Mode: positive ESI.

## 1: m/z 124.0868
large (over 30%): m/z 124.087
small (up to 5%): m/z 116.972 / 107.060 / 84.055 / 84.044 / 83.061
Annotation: Composition C6H10N3+; not identified further. (p = 1.00). Eluted at 9.5 min.
Annotated peaks: m/z 83.061 C4H7N2+ loss of C2H3N | m/z 84.055 C3H6N3+ loss of C3H4 | m/z 107.060 C6H7N2+ loss of NH3 | m/z 124.087 C6H10N3+ precursor

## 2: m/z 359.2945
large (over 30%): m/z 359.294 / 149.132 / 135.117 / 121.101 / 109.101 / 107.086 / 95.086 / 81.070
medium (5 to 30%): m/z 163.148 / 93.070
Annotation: [M+H-H2O]+ of Lithocholic acid (C24H40O3); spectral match. CC(CCC(=O)O)C1CCC2C3CCC4CC(O)CCC4(C)C3CCC12C. Eluted at 6.6 min.
Annotated peaks: m/z 81.070 C6H9+ | m/z 93.070 C7H9+ | m/z 95.086 C7H11+ | m/z 107.086 C8H11+ | m/z 109.101 C8H13+ | m/z 121.101 C9H13+ | m/z 135.117 C10H15+ | m/z 149.132 C11H17+ | m/z 163.148 C12H19+ | m/z 359.294 C24H39O2+ precursor

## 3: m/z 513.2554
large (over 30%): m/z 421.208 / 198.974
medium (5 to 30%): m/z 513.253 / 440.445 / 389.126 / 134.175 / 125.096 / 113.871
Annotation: Not annotated. Eluted at 6.7 min.

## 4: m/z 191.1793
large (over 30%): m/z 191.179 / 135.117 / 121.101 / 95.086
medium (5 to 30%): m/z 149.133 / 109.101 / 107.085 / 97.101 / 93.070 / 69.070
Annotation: Composition C14H23+; not identified further. (p = 1.00). Eluted at 7.5 min.
Annotated peaks: m/z 69.070 C5H9+ | m/z 93.070 C7H9+ loss of C7H14 | m/z 95.086 C7H11+ loss of C7H12 | m/z 97.101 C7H13+ loss of C7H10 | m/z 107.085 C8H11+ loss of C6H12 | m/z 109.101 C8H13+ loss of C6H10 | m/z 121.101 C9H13+ loss of C5H10 | m/z 135.117 C10H15+ loss of C4H8 | m/z 149.133 C11H17+ loss of C3H6 | m/z 191.179 C14H23+ precursor

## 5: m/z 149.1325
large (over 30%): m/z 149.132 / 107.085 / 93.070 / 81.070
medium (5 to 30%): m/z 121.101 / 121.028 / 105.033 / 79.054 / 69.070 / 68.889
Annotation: Composition C11H17+; not identified further. (p = 1.00). Eluted at 6.6 min.
Annotated peaks: m/z 69.070 C5H9+ loss of C6H8 | m/z 79.054 C6H7+ loss of C5H10 | m/z 81.070 C6H9+ loss of C5H8 | m/z 93.070 C7H9+ loss of C4H8 | m/z 107.085 C8H11+ loss of C3H6 | m/z 121.101 C9H13+ loss of C2H4 | m/z 149.132 C11H17+ precursor

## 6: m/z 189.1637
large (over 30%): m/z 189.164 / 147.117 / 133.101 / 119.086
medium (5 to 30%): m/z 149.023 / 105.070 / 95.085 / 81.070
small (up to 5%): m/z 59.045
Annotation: Composition C14H21+; not identified further. (p = 1.00). Eluted at 6.3 min.
Possible structures for C14H22O [M+H-H2O]+ (probability): C=C(C)C1CCC2(C)CCC(O)C=C2C1, p=0.05 | CC1=CC2(C=CC(C)O2)C(C(C)C)CC1, p=0.03 | 7,7-dimethyl-6-methylidenetricyclo[6.2.1.01,5]undecan-3-ol, C=C1C2CC(O)CC23CCC(C3)C1(C)C, p=0.03 | other, p=0.89
Annotated peaks: m/z 81.070 C6H9+ | m/z 95.085 C7H11+ loss of C7H10 | m/z 105.070 C8H9+ loss of C6H12 | m/z 119.086 C9H11+ loss of C5H10 | m/z 133.101 C10H13+ loss of C4H8 | m/z 147.117 C11H15+ loss of C3H6 | m/z 189.164 C14H21+ precursor

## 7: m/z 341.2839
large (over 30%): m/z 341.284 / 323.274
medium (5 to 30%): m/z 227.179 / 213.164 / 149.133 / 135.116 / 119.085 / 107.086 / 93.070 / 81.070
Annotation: Composition C24H37O+; not identified further. (p = 1.00). Eluted at 6.6 min.
Annotated peaks: m/z 81.070 C6H9+ | m/z 93.070 C7H9+ | m/z 107.086 C8H11+ | m/z 119.085 C9H11+ | m/z 135.116 C10H15+ | m/z 149.133 C11H17+ | m/z 213.164 C16H21+ | m/z 227.179 C17H23+ | m/z 323.274 C24H35+ loss of H2O | m/z 341.284 C24H37O+ precursor

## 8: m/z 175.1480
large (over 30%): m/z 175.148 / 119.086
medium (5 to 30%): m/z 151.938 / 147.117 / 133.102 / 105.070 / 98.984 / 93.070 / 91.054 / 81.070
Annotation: Composition C13H19+; not identified further. (p = 1.00). Eluted at 5.3 min.
Annotated peaks: m/z 81.070 C6H9+ loss of C7H10 | m/z 91.054 C7H7+ loss of C6H12 | m/z 93.070 C7H9+ loss of C6H10 | m/z 105.070 C8H9+ loss of C5H10 | m/z 119.086 C9H11+ loss of C4H8 | m/z 133.102 C10H13+ loss of C3H6 | m/z 147.117 C11H15+ loss of C2H4 | m/z 175.148 C13H19+ precursor

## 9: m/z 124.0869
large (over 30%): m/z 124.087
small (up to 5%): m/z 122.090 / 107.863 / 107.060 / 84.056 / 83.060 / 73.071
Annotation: Composition C6H10N3+; not identified further. (p = 1.00). Eluted at 11.0 min.
Annotated peaks: m/z 83.060 C4H7N2+ loss of C2H3N | m/z 84.056 C3H6N3+ loss of C3H4 | m/z 107.060 C6H7N2+ loss of NH3 | m/z 124.087 C6H10N3+ precursor

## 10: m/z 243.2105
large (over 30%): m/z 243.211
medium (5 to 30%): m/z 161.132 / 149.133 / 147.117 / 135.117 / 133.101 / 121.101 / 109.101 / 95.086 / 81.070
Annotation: Composition C18H27+; not identified further. (p = 1.00). Eluted at 5.3 min.
Annotated peaks: m/z 81.070 C6H9+ | m/z 95.086 C7H11+ | m/z 109.101 C8H13+ | m/z 121.101 C9H13+ | m/z 133.101 C10H13+ | m/z 135.117 C10H15+ | m/z 147.117 C11H15+ loss of C7H12 | m/z 149.133 C11H17+ loss of C7H10 | m/z 161.132 C12H17+ loss of C6H10 | m/z 243.211 C18H27+ precursor

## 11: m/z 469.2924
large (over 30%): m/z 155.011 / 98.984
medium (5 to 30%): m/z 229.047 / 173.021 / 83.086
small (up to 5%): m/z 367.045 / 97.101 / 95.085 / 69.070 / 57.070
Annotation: Lipid LPG O-16:1 (C22H45O8P, [M+H]+); chains and positions are not fixed. (p = 0.91). Eluted at 6.8 min.
Annotated peaks: m/z 69.070 C5H9+ | m/z 83.086 C6H11+ | m/z 98.984 H4O4P+ | m/z 155.011 C3H8O5P+ | m/z 173.021 C3H10O6P+ | m/z 229.047 C6H14O7P+

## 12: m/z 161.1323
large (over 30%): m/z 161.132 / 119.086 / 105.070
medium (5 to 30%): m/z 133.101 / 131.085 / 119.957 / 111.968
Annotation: Composition C12H17+; not identified further. (p = 1.00). Eluted at 6.4 min.
Annotated peaks: m/z 105.070 C8H9+ loss of C4H8 | m/z 119.086 C9H11+ loss of C3H6 | m/z 131.085 C10H11+ loss of C2H6 | m/z 133.101 C10H13+ loss of C2H4 | m/z 161.132 C12H17+ precursor

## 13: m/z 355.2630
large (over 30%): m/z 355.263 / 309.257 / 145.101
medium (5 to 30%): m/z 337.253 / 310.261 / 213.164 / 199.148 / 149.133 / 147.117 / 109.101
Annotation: Composition C24H35O2+; not identified further. (p = 1.00). Eluted at 5.4 min.
Annotated peaks: m/z 109.101 C8H13+ | m/z 145.101 C11H13+ | m/z 147.117 C11H15+ | m/z 149.133 C11H17+ | m/z 199.148 C15H19+ | m/z 213.164 C16H21+ | m/z 309.257 C23H33+ loss of CH2O2 | m/z 337.253 C24H33O+ loss of H2O | m/z 355.263 C24H35O2+ precursor

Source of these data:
Organism or sample type: Rattus
Acquired on: Q Exactive
Preparation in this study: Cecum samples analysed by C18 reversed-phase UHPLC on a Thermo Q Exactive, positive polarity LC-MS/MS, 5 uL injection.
Material: cecum
Method: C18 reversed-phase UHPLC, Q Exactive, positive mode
Data set: SEED - Rat Cecum
Tags: SEED, CMI, rat, cecum
Repository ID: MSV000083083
